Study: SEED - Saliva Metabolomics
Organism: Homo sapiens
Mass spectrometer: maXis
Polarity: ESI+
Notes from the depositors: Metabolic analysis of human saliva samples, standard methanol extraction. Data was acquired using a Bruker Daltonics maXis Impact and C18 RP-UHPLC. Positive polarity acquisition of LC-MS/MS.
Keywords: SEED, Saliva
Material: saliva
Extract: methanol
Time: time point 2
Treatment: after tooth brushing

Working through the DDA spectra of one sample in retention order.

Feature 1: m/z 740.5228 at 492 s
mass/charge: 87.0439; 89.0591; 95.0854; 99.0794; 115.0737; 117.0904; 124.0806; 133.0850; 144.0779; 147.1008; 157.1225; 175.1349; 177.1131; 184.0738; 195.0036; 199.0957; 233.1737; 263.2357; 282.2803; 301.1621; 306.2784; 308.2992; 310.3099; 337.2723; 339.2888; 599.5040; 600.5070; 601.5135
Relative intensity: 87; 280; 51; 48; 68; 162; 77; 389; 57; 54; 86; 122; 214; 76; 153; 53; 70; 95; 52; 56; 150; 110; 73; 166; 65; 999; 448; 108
annotation: C4H7O2+; -; C7H11+; -; -; C6H13O2+; -; -; -; C7H15O3+; C9H17O2+; C12H17N+•; -; C5H15NO4P+; -; C10H15O4+; C12H25O4+; C18H31O+; C18H36NO+; -; C20H36NO+; -; C20H40NO+; C21H37O3+; C21H39O3+; C39H67O4+; -; -
Which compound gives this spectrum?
Ion formula C41H75NO8P+; adduct and structure open. Class: Glycerophospholipids.

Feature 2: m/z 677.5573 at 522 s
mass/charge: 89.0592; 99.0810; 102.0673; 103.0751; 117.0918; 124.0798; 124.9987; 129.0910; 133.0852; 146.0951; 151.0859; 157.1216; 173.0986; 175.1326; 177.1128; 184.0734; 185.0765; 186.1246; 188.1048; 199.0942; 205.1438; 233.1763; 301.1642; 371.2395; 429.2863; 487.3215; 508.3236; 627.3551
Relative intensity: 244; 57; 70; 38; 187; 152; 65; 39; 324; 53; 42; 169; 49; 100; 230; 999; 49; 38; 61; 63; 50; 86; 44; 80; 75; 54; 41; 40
annotation: -; C6H11O+; -; -; C6H13O2+; -; C4HN2O3+; -; -; -; C8H11N2O+; C9H17O2+; -; C9H19O3+; -; C5H15NO4P+; -; -; -; -; -; -; -; -; -; -; -; -
Identity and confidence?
Lipid: SM 32:0;O2 (C37H77N2O6P, [M+H]+).

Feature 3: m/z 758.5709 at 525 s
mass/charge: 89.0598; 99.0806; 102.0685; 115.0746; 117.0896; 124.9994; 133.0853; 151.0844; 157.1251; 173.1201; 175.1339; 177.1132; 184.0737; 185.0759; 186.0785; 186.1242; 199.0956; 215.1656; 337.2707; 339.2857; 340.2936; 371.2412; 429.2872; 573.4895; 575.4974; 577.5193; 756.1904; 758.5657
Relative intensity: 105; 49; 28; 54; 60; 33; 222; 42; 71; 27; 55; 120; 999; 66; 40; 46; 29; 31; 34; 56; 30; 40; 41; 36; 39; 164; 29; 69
annotation: -; C6H11O+; -; C6H11O2+; -; -; -; -; -; -; -; -; C5H15NO4P+; -; -; -; -; -; -; -; -; -; -; -; -; C37H69O4+; -; C42H81NO8P+ precursor
Identity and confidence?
[M+H]+ of PC 34:2, C42H80NO8P.

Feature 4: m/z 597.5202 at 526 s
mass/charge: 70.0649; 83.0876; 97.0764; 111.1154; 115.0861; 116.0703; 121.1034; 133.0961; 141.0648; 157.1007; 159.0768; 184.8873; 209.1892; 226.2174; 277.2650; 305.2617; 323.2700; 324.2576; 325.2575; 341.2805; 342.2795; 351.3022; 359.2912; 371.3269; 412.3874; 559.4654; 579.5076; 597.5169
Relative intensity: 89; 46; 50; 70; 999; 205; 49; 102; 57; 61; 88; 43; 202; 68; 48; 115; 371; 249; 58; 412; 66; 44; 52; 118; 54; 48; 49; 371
annotation: C4H8N+; -; C5H9N2+; -; C5H11N2O+; C5H10NO2+; -; -; -; C12H13+; C6H11N2O3+; -; C14H25O+; C14H28NO+; C18H33N2+; -; C19H35N2O2+; C22H32N2+•; -; C19H37N2O3+; -; C21H39N2O2+; C19H39N2O4+; C21H43N2O3+; -; -; C35H67N2O4+ (H2O lost); C35H69N2O5+ precursor
What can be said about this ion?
C35H69N2O5+; most likely C35H68N2O5 as [M+H]+. No structure assigned. Class: Carboxylic acids and derivatives.
Possible structures for C35H68N2O5 [M+H]+ (probability): CCCCCCCCCCCCCCCC(=O)OC(CCCCCCCCCCC)CC(=O)NC(CCCN)C(=O)O (in silico): 0.19; CCCCCCCCCCCCCCCC(=O)OC(CCCCCC)CCCCCCC(=O)NC(CCCN)C(=O)O: 0.04; CCCCCCCCCCCCCCCC(=O)NCCCC(NC(=O)CC(O)CCCCCCCCCCC)C(=O)O (in silico): 0.03; other: 0.74

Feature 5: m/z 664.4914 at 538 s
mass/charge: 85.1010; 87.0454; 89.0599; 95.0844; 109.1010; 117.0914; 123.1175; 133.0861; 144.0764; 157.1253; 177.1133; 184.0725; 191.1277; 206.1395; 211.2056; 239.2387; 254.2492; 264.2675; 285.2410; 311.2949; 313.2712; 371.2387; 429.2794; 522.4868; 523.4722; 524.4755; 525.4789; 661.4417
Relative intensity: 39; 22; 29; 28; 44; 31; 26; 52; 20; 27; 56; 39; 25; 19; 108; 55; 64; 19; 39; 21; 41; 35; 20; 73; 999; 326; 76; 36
annotation: -; -; -; -; C8H13+; -; -; -; -; -; -; -; -; -; C14H27O+; -; C16H32NO+; -; -; -; -; -; -; C33H64NO3+; C33H63O4+; -; -; -
Identity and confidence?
[M+H]+ of PE 30:0, C35H70NO8P (rule-based lipid annotation).

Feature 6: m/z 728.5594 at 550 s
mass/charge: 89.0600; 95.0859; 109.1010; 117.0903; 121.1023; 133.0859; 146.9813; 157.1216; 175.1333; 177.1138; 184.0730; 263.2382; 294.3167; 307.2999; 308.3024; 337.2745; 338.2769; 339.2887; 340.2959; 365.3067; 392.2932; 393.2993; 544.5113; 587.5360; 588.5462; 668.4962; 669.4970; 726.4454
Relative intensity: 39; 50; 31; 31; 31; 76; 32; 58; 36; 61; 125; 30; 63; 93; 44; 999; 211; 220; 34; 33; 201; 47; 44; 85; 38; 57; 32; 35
annotation: -; C7H11+; -; -; -; -; -; C9H17O2+; -; -; C5H15NO4P+; -; C20H40N+; C21H39O+; -; C21H37O3+; -; C21H39O3+; -; -; -; -; C36H66NO2+; -; -; -; -; -
Identity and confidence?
Ion formula C41H79NO7P+; adduct and structure open.

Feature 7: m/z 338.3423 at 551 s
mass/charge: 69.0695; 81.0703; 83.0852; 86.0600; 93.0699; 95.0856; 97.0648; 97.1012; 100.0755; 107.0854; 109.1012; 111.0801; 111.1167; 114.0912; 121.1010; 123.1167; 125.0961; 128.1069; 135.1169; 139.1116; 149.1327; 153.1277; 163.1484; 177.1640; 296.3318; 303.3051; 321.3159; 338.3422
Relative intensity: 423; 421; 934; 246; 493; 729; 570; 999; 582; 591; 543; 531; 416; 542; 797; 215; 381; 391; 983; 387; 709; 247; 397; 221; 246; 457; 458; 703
annotation: C5H9+; C6H9+; C6H11+; C4H8NO+; C7H9+; C7H11+; C6H9O+; C7H13+; C5H10NO+; C8H11+; C8H13+; C7H11O+; C8H15+; C6H12NO+; C9H13+; C9H15+; C8H13O+; C7H14NO+; C10H15+; C9H15O+; C11H17+; C10H17O+; C12H19+; C13H21+; C20H42N+ (C2H2O lost); C22H39+ (H2O + NH3 lost); C22H41O+ (NH3 lost); C22H44NO+ precursor
Annotation?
Ion formula C22H44NO+; adduct and structure open. Class: Fatty Acyls.

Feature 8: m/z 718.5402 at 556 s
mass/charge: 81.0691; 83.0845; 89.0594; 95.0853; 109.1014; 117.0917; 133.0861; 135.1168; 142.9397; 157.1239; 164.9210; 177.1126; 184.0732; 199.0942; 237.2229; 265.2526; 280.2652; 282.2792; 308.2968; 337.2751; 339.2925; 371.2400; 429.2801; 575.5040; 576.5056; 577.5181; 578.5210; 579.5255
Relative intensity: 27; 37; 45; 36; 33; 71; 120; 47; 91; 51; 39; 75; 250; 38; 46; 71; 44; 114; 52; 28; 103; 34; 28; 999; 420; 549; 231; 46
annotation: -; -; -; -; -; C6H13O2+; -; C10H15+; -; -; -; -; C5H15NO4P+; -; -; C18H33O+; -; C18H36NO+; -; -; C24H37N+•; -; -; C37H67O4+; -; C37H69O4+; -; -
Which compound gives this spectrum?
Ion formula C39H77NO8P+; adduct and structure open.
